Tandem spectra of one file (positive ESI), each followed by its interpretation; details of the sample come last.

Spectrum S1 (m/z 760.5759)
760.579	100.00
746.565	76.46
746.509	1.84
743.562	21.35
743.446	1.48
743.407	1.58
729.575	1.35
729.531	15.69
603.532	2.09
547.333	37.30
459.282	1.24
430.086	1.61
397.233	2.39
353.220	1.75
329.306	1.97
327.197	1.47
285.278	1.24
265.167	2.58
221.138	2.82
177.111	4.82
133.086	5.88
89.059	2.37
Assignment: No annotation. RT = 45 s

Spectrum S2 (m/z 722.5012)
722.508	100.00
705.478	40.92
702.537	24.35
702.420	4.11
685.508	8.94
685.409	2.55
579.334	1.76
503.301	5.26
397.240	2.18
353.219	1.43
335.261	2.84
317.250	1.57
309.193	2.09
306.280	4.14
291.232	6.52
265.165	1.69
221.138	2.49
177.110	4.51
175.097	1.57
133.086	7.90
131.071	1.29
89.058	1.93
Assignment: No confident match or formula. RT = 44 s

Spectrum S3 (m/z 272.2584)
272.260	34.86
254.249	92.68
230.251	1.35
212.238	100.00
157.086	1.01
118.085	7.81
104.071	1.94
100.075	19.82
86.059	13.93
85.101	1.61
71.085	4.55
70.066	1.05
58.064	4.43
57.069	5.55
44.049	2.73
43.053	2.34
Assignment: Ion formula C16H34NO2+; adduct and structure open. Confidence 1.00. RT = 40 s.
Assigned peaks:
57.069 C4H9+
58.064 C3H8N+
71.085 C5H11+
86.059 C4H8NO+
100.075 C5H10NO+
118.085 C5H12NO2+
212.238 C14H30N+ loss of C2H4O2
272.260 C16H34NO2+ (precursor)

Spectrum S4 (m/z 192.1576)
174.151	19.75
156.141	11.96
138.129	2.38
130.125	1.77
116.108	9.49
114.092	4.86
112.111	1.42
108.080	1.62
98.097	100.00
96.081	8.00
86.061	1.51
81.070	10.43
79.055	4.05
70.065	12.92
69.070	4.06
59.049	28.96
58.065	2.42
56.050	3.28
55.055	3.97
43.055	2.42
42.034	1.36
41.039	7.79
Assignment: [M+H]+, C9H21NO3, CC(O)CN(CC(C)O)CC(C)O, Triisopropanolamine [level 2]. RT = 48 s.
Assigned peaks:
41.039 C3H5+
42.034 C2H4N+
43.055 C3H7+
55.055 C4H7+
56.050 C3H6N+
58.065 C3H8N+
59.049 C3H7O+
69.070 C5H9+
70.065 C4H8N+
79.055 C6H7+
81.070 C6H9+
96.081 C6H10N+ loss of C3H12O3
98.097 C6H12N+ loss of C3H10O3
108.080 C7H10N+ loss of C2H12O3
112.111 C7H14N+ loss of C2H8O3
114.092 C6H12NO+ loss of C3H10O2
116.108 C6H14NO+ loss of C3H8O2
138.129 C9H16N+ loss of 3 H2O

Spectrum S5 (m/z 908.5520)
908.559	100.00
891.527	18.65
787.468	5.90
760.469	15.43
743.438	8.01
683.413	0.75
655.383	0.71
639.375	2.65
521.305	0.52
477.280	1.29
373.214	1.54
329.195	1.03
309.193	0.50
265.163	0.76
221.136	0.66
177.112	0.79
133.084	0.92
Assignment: Not annotated. RT = 41 s

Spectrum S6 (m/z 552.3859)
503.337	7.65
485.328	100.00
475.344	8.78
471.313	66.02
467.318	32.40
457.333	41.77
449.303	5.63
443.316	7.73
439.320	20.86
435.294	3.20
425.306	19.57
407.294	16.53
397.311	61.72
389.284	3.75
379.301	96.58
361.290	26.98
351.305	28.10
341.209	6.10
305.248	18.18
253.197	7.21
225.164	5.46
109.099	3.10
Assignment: Ion C31H54NO7+, likely [M+NH4]+ of C31H50O7; structure open. Confidence 0.95. RT = 45 s.
Assigned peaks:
225.164 C17H21+
305.248 C20H33O2+
361.290 C20H41O5+
379.301 C20H43O6+
425.306 C28H41O3+
439.320 C29H43O3+
443.316 C28H43O4+
449.303 C30H41O3+
457.333 C29H45O4+ loss of C2H9NO3
467.318 C30H43O4+ loss of CH11NO3
471.313 C29H43O5+ loss of C2H11NO2
475.344 C29H47O5+ loss of C2H7NO2
485.328 C30H45O5+ loss of CH9NO2
503.337 C30H47O6+ loss of CH7NO

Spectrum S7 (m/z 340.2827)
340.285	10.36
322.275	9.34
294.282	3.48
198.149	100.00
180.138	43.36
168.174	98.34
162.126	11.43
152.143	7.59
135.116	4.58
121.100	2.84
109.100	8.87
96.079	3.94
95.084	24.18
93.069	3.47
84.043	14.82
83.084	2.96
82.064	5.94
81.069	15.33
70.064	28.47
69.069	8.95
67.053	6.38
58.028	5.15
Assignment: Ion formula C20H38NO3+; adduct and structure open. Confidence 0.99. RT = 42 s.
Assigned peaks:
58.028 C2H4NO+
67.053 C5H7+
69.069 C5H9+
70.064 C4H8N+
81.069 C6H9+
82.064 C5H8N+
84.043 C4H6NO+
95.084 C7H11+
109.100 C8H13+
135.116 C10H15+
152.143 C10H18N+
162.126 C11H16N+
168.174 C11H22N+
180.138 C11H18NO+
198.149 C11H20NO2+
322.275 C20H36NO2+ loss of H2O
340.285 C20H38NO3+ (precursor)

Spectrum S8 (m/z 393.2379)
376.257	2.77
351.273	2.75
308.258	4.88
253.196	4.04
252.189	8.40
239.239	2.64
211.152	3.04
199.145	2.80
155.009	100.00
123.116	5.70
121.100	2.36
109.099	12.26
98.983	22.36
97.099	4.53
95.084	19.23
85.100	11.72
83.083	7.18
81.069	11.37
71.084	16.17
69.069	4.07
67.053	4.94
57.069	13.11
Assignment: Ion formula C19H38O6P+; adduct and structure open. Likely class: Glycerophospholipids. Confidence 1.00. RT = 43 s.
Assigned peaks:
57.069 C4H9+
67.053 C5H7+
69.069 C5H9+
71.084 C5H11+
81.069 C6H9+
83.083 C6H11+
85.100 C6H13+
95.084 C7H11+
97.099 C7H13+
98.983 H4O4P+
109.099 C8H13+
123.116 C9H15+
155.009 C3H8O5P+
Chance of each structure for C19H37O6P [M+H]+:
CPA(16:0/0:0), CCCCCCCCCCCCCCCC(=O)OCC1COP(=O)(O)O1 (30%)
not listed (70%)

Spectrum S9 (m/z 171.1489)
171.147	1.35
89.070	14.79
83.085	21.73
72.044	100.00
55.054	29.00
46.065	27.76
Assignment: 3-Cyclohexyl-1,1-dimethylurea, CN(C)C(=O)NC1CCCCC1; C9H18N2O, [M+H]+. No standard was run. Likely class: Organic carbonic acids and derivatives. Confidence 0.92. RT = 37 s.
Assigned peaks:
46.065 C2H8N+
55.054 C4H7+
72.044 C3H6NO+ loss of C6H13N
83.085 C6H11+ from *C1CCCCC1
89.070 C3H9N2O+ loss of C6H10
171.147 C9H19N2O+ (precursor)
Chance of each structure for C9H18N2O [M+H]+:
3-Cyclohexyl-1,1-dimethylurea, CN(C)C(=O)NC1CCCCC1 (92%)
not listed (8%)

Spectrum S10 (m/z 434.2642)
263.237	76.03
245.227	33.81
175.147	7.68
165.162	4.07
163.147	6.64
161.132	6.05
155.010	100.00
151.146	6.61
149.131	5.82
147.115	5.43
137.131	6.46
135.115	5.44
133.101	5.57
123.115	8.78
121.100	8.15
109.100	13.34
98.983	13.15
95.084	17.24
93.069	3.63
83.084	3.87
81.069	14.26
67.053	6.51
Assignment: Ion formula C21H41NO6P+; adduct and structure open. Another ion of the same compound would help confirm this. Confidence 0.92. RT = 43 s.
Assigned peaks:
67.053 C5H7+
81.069 C6H9+
95.084 C7H11+
98.983 H4O4P+
109.100 C8H13+
121.100 C9H13+
123.115 C9H15+
133.101 C10H13+
135.115 C10H15+
137.131 C10H17+
147.115 C11H15+
149.131 C11H17+
151.146 C11H19+
155.010 C3H8O5P+
161.132 C12H17+
163.147 C12H19+
165.162 C12H21+
175.147 C13H19+
245.227 C18H29+
263.237 C18H31O+

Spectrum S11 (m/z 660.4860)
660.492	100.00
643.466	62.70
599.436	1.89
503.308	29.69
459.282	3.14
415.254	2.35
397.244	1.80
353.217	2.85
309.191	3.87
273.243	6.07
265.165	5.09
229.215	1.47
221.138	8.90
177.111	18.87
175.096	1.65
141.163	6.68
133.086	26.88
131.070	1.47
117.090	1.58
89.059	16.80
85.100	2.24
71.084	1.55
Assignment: Ion C32H70NO12+, likely [M+NH4]+ of C32H66O12; structure open. Likely class: Organooxygen compounds. Confidence 0.96. RT = 44 s.
Assigned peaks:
89.059 C4H9O2+
133.086 C6H13O3+
141.163 C10H21+
177.111 C8H17O4+
221.138 C10H21O5+
265.165 C12H25O6+
353.217 C16H33O8+
459.282 C20H43O11+
503.308 C22H47O12+
643.466 C32H67O12+ loss of NH3
660.492 C32H70NO12+ (precursor)
Chance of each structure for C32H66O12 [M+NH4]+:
CCCCCCCCCCOCCOCCOCCOCCOCCOCCOCCOCCOCCOCCOCCO (44%)
not listed (56%)

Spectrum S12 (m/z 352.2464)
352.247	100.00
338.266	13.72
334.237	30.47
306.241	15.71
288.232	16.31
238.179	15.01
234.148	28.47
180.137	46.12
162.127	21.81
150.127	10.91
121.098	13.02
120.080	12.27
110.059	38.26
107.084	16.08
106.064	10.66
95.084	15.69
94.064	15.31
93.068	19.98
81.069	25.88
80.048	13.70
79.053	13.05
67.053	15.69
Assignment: Ion formula C20H34NO4+; adduct and structure open. Confidence 1.00. RT = 43 s.
Assigned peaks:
67.053 C5H7+
79.053 C6H7+
80.048 C5H6N+
81.069 C6H9+
93.068 C7H9+
94.064 C6H8N+
95.084 C7H11+
106.064 C7H8N+
107.084 C8H11+
110.059 C6H8NO+
120.080 C8H10N+
150.127 C10H16N+
162.127 C11H16N+
180.137 C11H18NO+
234.148 C14H20NO2+
238.179 C14H24NO2+
288.232 C19H30NO+ loss of CH2O2 + H2O
306.241 C19H32NO2+ loss of CH2O2
334.237 C20H32NO3+ loss of H2O
352.247 C20H34NO4+ (precursor)

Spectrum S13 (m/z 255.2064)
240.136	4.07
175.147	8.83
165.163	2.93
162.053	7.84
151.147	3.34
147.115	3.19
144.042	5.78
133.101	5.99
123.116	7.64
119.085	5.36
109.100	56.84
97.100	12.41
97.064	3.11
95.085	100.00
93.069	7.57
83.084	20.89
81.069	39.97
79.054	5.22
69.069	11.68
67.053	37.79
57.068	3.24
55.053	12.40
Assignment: Ion formula probably C14H27N2O2+. May be an in-source fragment. Confidence 0.84. RT = 39 s.
Assigned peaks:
55.053 C4H7+
67.053 C5H7+
69.069 C5H9+
79.054 C6H7+
81.069 C6H9+
83.084 C6H11+
93.069 C7H9+
95.085 C7H11+
97.100 C7H13+
109.100 C8H13+
119.085 C9H11+
123.116 C9H15+
133.101 C10H13+
175.147 C13H19+ loss of CH8N2O2

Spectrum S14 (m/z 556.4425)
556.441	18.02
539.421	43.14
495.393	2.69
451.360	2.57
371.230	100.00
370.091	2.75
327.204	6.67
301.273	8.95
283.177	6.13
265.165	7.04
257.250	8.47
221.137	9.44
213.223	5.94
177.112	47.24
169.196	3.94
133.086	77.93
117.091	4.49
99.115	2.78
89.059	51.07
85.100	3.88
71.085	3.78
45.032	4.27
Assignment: Ion C28H62NO9+, likely [M+NH4]+ of C28H58O9; structure open. Likely class: Organooxygen compounds. Confidence 0.95. RT = 40 s.
Assigned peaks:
45.032 C2H5O+
89.059 C4H9O2+
117.091 C6H13O2+
133.086 C6H13O3+
177.112 C8H17O4+
221.137 C10H21O5+
265.165 C12H25O6+
301.273 C18H37O3+
371.230 C16H35O9+
556.441 C28H62NO9+ (precursor)
Chance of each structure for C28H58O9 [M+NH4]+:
Octaethylene glycol monododecyl ether, CCCCCCCCCCCCOCCOCCOCCOCCOCCOCCOCCOCCO (52%)
CCCCCCCCCCC(C)OCCOCCOCCOCCOCCOCCOCCOCCO (in silico) (4%)
CCCCCCCCCC(CC)OCCOCCOCCOCCOCCOCCOCCOCCO (in silico) (3%)
not listed (41%)

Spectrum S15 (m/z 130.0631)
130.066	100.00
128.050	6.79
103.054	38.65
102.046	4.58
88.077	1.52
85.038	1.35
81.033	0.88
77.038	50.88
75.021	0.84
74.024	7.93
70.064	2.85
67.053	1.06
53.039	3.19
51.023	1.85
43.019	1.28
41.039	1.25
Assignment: Ion formula C9H8N+; adduct and structure open. Confidence 1.00. RT = 42 s.
Assigned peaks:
53.039 C4H5+ loss of C5H3N
77.038 C6H5+ loss of C3H3N
103.054 C8H7+ loss of HCN
130.066 C9H8N+ (precursor)

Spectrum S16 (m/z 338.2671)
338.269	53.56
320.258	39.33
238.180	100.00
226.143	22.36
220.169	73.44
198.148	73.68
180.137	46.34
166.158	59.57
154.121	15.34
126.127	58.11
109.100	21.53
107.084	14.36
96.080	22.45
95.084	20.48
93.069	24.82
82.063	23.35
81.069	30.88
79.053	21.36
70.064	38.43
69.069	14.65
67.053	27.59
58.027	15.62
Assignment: Ion formula C20H36NO3+; adduct and structure open. Confidence 0.97. RT = 43 s.
Assigned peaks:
58.027 C2H4NO+
67.053 C5H7+
69.069 C5H9+
70.064 C4H8N+
79.053 C6H7+
81.069 C6H9+
82.063 C5H8N+
93.069 C7H9+
95.084 C7H11+
96.080 C6H10N+
107.084 C8H11+
109.100 C8H13+
126.127 C8H16N+
154.121 C9H16NO+
166.158 C11H20N+
180.137 C11H18NO+
198.148 C11H20NO2+
220.169 C14H22NO+
226.143 C12H20NO3+
238.180 C14H24NO2+
320.258 C20H34NO2+ loss of H2O
338.269 C20H36NO3+ (precursor)

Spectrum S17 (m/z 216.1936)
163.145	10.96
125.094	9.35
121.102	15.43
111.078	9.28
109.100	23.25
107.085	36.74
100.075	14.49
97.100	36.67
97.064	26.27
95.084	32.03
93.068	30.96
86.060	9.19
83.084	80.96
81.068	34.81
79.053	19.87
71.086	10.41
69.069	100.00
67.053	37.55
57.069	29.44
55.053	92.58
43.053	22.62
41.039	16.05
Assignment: Ion formula C12H26NO2+; adduct and structure open. Confidence 1.00. RT = 43 s.
Assigned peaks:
41.039 C3H5+
43.053 C3H7+
55.053 C4H7+
57.069 C4H9+
67.053 C5H7+
69.069 C5H9+
71.086 C5H11+
79.053 C6H7+
81.068 C6H9+
83.084 C6H11+
86.060 C4H8NO+
93.068 C7H9+
95.084 C7H11+
97.064 C6H9O+
97.100 C7H13+
100.075 C5H10NO+
107.085 C8H11+
109.100 C8H13+
111.078 C7H11O+
121.102 C9H13+ loss of C3H13NO2

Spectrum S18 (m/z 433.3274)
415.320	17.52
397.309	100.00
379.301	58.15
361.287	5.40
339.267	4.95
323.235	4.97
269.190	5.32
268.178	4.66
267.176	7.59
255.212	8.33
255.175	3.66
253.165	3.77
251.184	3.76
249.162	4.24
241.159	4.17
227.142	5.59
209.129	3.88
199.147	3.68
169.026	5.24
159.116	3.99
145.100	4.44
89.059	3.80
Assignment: Ion formula C27H45O4+; adduct and structure open. Confidence 0.92. RT = 47 s.
Assigned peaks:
145.100 C11H13+
227.142 C16H19O+
255.212 C19H27+
339.267 C24H35O+ loss of C3H10O3
361.287 C27H37+ loss of H8O4
379.301 C27H39O+ loss of 3 H2O
397.309 C27H41O2+ loss of 2 H2O
415.320 C27H43O3+ loss of H2O
Chance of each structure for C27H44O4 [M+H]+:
7alpha,12alpha,25-Trihydroxycholest-4-en-3-one, CC(CCCC(C)(C)O)C1CCC2C3C(O)CC4=CC(=O)CCC4(C)C3CC(O)C12C (26%)
not listed (74%)

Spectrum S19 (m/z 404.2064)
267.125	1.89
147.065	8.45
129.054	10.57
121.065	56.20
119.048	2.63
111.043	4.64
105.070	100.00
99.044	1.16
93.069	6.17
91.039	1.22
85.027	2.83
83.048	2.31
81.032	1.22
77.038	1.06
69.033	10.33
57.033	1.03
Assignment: Ion C22H30NO6+, likely [M+NH4]+ of C22H26O6; structure open. Confidence 0.98. RT = 39 s.
Assigned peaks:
69.033 C4H5O+
93.069 C7H9+
105.070 C8H9+
111.043 C6H7O2+
121.065 C8H9O+
129.054 C6H9O3+
147.065 C6H11O4+
Chance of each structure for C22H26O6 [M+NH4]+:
Cc1ccc(C2OC3COC(c4ccc(C)cc4)OC3C(C(O)CO)O2)cc1 (47%)
Cc1ccc(C2OCC(C(O)C(O)C3COC(c4ccc(C)cc4)O3)O2)cc1 (9%)
Cc1ccccc1C1OC2COC(c3ccccc3C)OC2C(C(O)CO)O1 (4%)
Cc1ccc(C2OCC(C3OC(c4ccc(C)cc4)OC3C(O)CO)O2)cc1 (3%)
not listed (37%)

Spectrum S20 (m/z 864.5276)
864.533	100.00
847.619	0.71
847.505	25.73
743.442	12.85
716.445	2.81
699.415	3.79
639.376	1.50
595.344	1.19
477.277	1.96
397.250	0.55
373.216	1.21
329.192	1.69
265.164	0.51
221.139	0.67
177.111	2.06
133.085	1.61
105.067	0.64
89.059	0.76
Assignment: Unassigned. RT = 39 s

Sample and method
Preparation in this study: UPLC-QTOF-MS of vinegar, positive mode.
Study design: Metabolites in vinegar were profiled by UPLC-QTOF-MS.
Run type: pooled QC
Method: positive mode UPLC-QTOF
Data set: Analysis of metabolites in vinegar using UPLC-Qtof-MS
Tags: vinegar
